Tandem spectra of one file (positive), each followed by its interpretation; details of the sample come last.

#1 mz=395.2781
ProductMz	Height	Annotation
125.0960	1000	C8H13O+
127.1116	287	C8H15O+
155.1065	230	C9H15O2+
377.2699	221
107.0854	202	C8H11+
177.0545	197	C10H9O3+
359.2580	195	C23H35O3+ (2 H2O lost)
189.1272	179	C13H17O+
69.0335	176	C4H5O+
221.1534	167	C14H21O2+
85.0648	163	C5H9O+
109.1012	162	C8H13+
165.1274	156	C11H17O+
99.0441	153	C5H7O2+
ID: Ion formula C23H39O5+; adduct and structure open. Confidence 0.98. RT = 5.2 min

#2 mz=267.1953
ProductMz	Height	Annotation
113.0960	1000	C7H13O+
85.1011	828	C6H13+
165.1272	663	C11H17O+
119.0854	550	C9H11+
267.1953	518	C16H27O3+ (precursor)
97.0647	464	C6H9O+
135.1167	420	C10H15+
231.1376	411
99.0439	411	C5H7O2+
93.0698	409	C7H9+
249.1481	377
113.0596	372	C6H9O2+
95.0855	370	C7H11+
137.0960	334	C9H13O+
ID: Ion formula C16H27O3+; adduct and structure open. Confidence 0.99. RT = 5.2 min

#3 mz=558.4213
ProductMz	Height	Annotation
59.0494	1000	C3H7O+
117.0909	507	C6H13O2+
175.1328	216	C9H19O3+
57.0338	83	C3H5O+
233.1745	82	C12H25O4+
115.0753	45	C6H11O2+
89.0597	45	C4H9O2+ (*COC(C)CO)
ID: [M+NH4]+ of C27H56O10: PPG (9), CC(O)COC(C)COC(C)COC(C)COC(C)COC(C)COC(C)COC(C)COC(C)CO. Class: Organooxygen compounds. Confidence 0.96. RT = 5.2 min.
Chance of each structure for C27H56O10 [M+NH4]+: 96% PPG (9), CC(O)COC(C)COC(C)COC(C)COC(C)COC(C)COC(C)COC(C)COC(C)CO; 4% not listed

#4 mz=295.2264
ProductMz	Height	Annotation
277.2158	1000	C18H29O2+ (H2O lost)
125.0960	743	C8H13O+
95.0855	654	C7H11+
81.0698	619	C6H9+
107.0855	543	C8H11+
295.2265	542	C18H31O3+ (precursor)
121.1011	535	C9H13+
209.1170	517	C12H17O3+ (C6H14 lost)
93.0698	479	C7H9+
109.1011	439	C8H13+
67.0543	433	C5H7+
99.0804	417	C6H11O+
135.1166	396	C10H15+
133.1011	381	C10H13+
ID: C18H31O3+; most likely C18H30O3 as [M+H]+. No structure assigned. Confidence 0.85. RT = 5.2 min

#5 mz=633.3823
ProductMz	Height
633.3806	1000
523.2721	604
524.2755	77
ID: Unknown. RT = 5.3 min

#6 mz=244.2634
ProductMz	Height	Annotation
244.2633	1000	C15H34NO+ (precursor)
62.0602	253	C2H8NO+
57.0701	163	C4H9+
71.0855	142	C5H11+
226.1801	89
85.1011	86	C6H13+
125.0960	85
189.1121	78
97.1011	66	C7H13+
83.0855	34	C6H11+
81.0698	25	C6H9+
180.1747	24
107.0855	22
55.0544	18	C4H7+
ID: C15H34NO+; most likely C15H33NO as [M+H]+. No structure assigned. Confidence 0.98. RT = 5.3 min.
Chance of each structure for C15H33NO [M+H]+: 23% 2-(tridecan-2-ylamino)ethanol, CCCCCCCCCCCC(C)NCCO; 77% not listed

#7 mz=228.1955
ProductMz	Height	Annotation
95.0854	1000	C7H11+
109.1011	947	C8H13+
175.1479	731	C13H19+ (2 H2O + NH3 lost)
83.0855	532	C6H11+
81.0698	494	C6H9+
97.1011	377	C7H13+
193.1588	361	C13H21O+ (H2O + NH3 lost)
100.1120	334	C6H14N+
67.0543	314	C5H7+
133.1011	286	C10H13+ (C3H13NO2 lost)
69.0699	246	C5H9+
123.0803	197	C8H11O+
93.0698	194	C7H9+
119.0856	193	C9H11+
ID: Ion formula C13H26NO2+; adduct and structure open. Confidence 1.00. RT = 5.3 min

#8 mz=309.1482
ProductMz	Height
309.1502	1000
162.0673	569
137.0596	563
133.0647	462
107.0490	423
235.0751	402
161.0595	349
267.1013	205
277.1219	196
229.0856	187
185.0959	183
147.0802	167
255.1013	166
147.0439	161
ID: Not annotated. RT = 5.3 min

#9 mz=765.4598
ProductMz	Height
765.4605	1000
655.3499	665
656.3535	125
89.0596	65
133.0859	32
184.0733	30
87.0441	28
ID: Unassigned. RT = 5.3 min

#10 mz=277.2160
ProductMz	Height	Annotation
277.2159	1000	C18H29O2+ (precursor)
125.0960	938	C8H13O+
121.1011	631	C9H13+
95.0855	547	C7H11+
177.1637	500	C13H21+
107.0855	498	C8H11+
81.0698	483	C6H9+
149.1323	478	C11H17+
135.1167	423	C10H15+
93.0699	396	C7H9+
69.0699	385	C5H9+
123.0804	365	C8H11O+
109.1012	361	C8H13+
133.1010	260	C10H13+
ID: Ion formula C18H29O2+; adduct and structure open. Class: Prenol lipids. Confidence 1.00. RT = 5.3 min

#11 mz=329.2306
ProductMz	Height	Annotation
329.2302	1000	C18H33O5+ (precursor)
93.0698	208	C7H9+
293.2111	117	C18H29O3+ (2 H2O lost)
99.0440	91	C5H7O2+
111.0803	79	C7H11O+
81.0699	76	C6H9+
95.0854	73	C7H11+
109.1012	60	C8H13+
125.0960	60	C8H13O+
91.0542	49	C7H7+
107.0855	48	C8H11+
67.0544	47	C5H7+
271.1901	43
121.1009	43	C9H13+
ID: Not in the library, but it fragments like FA 18:2;O offset by +31.9898 = +O2. 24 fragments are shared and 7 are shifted. Likely C18H32O5, observed as [M+H]+. The link is tentative. RT = 5.4 min

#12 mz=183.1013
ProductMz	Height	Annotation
123.0439	1000	C7H7O2+ (C3H8O lost)
95.0491	551	C6H7O+ (C4H8O2 lost)
165.0909	516	C10H13O2+ (H2O lost)
125.0596	485	C7H9O2+ (C3H6O lost)
123.0802	385	C8H11O+ (C2H4O2 lost)
155.0701	352	C8H11O3+ (C2H4 lost)
113.9636	349
183.1012	312	C10H15O3+ (precursor)
137.0960	303	C9H13O+ (CH2O2 lost)
95.0854	266	C7H11+ (C3H4O3 lost)
99.0440	250	C5H7O2+ (C5H8O lost)
131.9741	205
93.0698	195	C7H9+ (C3H6O3 lost)
140.0466	194	C7H8O3+•
ID: Ion formula C10H15O3+; adduct and structure open. Confidence 1.00. RT = 5.4 min

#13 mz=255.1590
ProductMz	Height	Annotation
227.1276	1000	C12H19O4+ (C2H4 lost)
163.1115	498	C11H15O+ (C3H8O3 lost)
135.1167	302	C10H15+
95.0854	166	C7H11+
145.1010	136	C11H13+
181.1221	135	C11H17O2+ (C3H6O2 lost)
107.0855	115	C8H11+
214.2525	102
121.1011	98	C9H13+
93.0698	84	C7H9+
81.0698	80	C6H9+
228.1309	78
109.1011	57	C8H13+
83.0854	55	C6H11+
ID: Ion formula C14H23O4+; adduct and structure open. Confidence 1.00. RT = 5.5 min

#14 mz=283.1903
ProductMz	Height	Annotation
89.0596	1000
133.0859	487
109.1012	408	C8H13+
81.0699	369	C6H9+
95.0854	368	C7H11+
247.1692	366	C16H23O2+ (2 H2O lost)
265.1794	326	C16H25O3+ (H2O lost)
99.0440	321	C5H7O2+
133.1009	252	C10H13+
119.0854	251	C9H11+
91.0542	248	C7H7+
107.0855	234	C8H11+
93.0698	219	C7H9+
113.0960	213	C7H13O+
ID: C16H27O4+; most likely C16H26O4 as [M+H]+. No structure assigned. Confidence 0.76. RT = 5.5 min

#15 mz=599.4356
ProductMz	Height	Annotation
59.0494	1000	C3H7O+
117.0908	338	C6H13O2+
175.1327	109	C9H19O3+
57.0338	88	C3H5O+
227.1274	75
125.0961	62
115.0753	49	C6H11O2+
ID: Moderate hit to PPG (10), C(C)(O)COC(C)COC(C)COC(C)COC(C)COC(C)COC(C)COC(C)COC(C)COC(C)CO; C30H62O11 as [M+H]+. The formula is firmer than the structure. (Organic oxygen compounds / Organooxygen compounds). RT = 5.5 min

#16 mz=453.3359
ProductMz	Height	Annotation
201.1637	1000	C15H21+
119.0855	906	C9H11+
205.1586	890	C14H21O+
95.0855	869	C7H11+
407.3305	817	C29H43O+ (CH2O2 lost)
107.0855	803	C8H11+
187.1481	734	C14H19+
81.0698	723	C6H9+
109.1012	720	C8H13+
219.1740	688	C15H23O+
133.1012	661	C10H13+
121.1011	644	C9H13+
189.1636	623	C14H21+
145.1011	618	C11H13+
ID: Ion formula C30H45O3+; adduct and structure open. Class: Prenol lipids. Confidence 1.00. RT = 5.5 min

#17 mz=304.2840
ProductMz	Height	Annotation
304.2841	1000	C17H38NO3+ (precursor)
113.0595	354	C6H9O2+
256.2631	269	C16H34NO+ (CH4O2 lost)
122.0810	69	C4H12NO3+
74.0600	60	C3H8NO+
88.0756	39	C4H10NO+
58.0653	35	C3H8N+
56.0497	34	C3H6N+
118.0861	28	C5H12NO2+
257.2665	26
57.0701	23	C4H9+
71.0855	19	C5H11+
286.2739	17	C17H36NO2+ (H2O lost)
114.0629	17
ID: Ion formula C17H38NO3+; adduct and structure open. Class: Organonitrogen compounds. Confidence 0.99. RT = 5.6 min

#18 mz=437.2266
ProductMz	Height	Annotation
437.2263	1000	C18H39NaO8P+ (precursor)
337.1382	276	C12H27NaO7P+
157.0833	178	C6H14NaO3+
237.0495	166	C6H15NaO6P+
146.9816	134	C2H5NaO4P+
219.0389	53	C6H13NaO5P+
221.0549	45	C6H15NaO5P+
227.1271	40	C12H19O4+
263.1606	32
109.1011	31	C8H13+
81.0699	28	C6H9+
125.0961	28	C8H13O+
338.1416	26
93.0699	25	C7H9+
ID: C18H39NaO8P+; most likely C18H39O8P as [M+Na]+. No structure assigned. Class: Organic phosphoric acids and derivatives. Confidence 0.97. RT = 5.6 min.
Chance of each structure for C18H39O8P [M+Na]+: 10% bis(2-butoxyethyl) 2-(3-hydroxybutoxy)ethyl phosphate, CCCCOCCOP(=O)(OCCOCCCC)OCCOCCC(C)O; 9% bis(2-butoxyethyl) 2-(4-hydroxybutoxy)ethyl phosphate, CCCCOCCOP(=O)(OCCOCCCC)OCCOCCCCO; 81% not listed

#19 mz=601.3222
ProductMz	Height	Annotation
227.1274	1000	C12H19O4+
189.1120	633	C9H17O4+
413.2166	549	C21H33O8+
123.0803	537	C8H11O+
125.0960	501	C8H13O+
583.3098	410	C30H47O11+ (H2O lost)
397.2216	338	C21H33O7+
97.1011	280	C7H13+
153.0907	255	C9H13O2+
187.0963	201	C9H15O4+
95.0854	176	C7H11+
81.0698	171	C6H9+
141.0908	137	C8H13O2+
107.0854	133	C8H11+
ID: C30H49O12+; most likely C30H48O12 as [M+H]+. No structure assigned. Confidence 0.93. RT = 5.6 min

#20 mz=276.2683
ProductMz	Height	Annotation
276.2682	1000	C19H34N+ (precursor)
91.0541	404	C7H7+
184.2058	215	C12H26N+ (C7H8 lost)
58.0653	105	C3H8N+
107.0854	44	C8H11+
93.0698	44	C7H9+
121.1010	42	C9H13+
81.0697	41	C6H9+
95.0854	40	C7H11+
133.1010	38	C10H13+
147.1166	31	C11H15+
235.1688	30
135.1170	29	C10H15+
119.0855	29	C9H11+
ID: Ion formula C19H34N+; adduct and structure open. Confidence 1.00. RT = 5.6 min

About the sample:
Source given for the study: built environment
Mass spectrometer: Q Exactive
Extract: 50% ethanol
Method: C18 positive ESI Q Exactive Plus
Surface location: counter top
Material: wood surface swab
Setting: office building
Title: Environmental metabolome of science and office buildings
Tags: built environment
Accession: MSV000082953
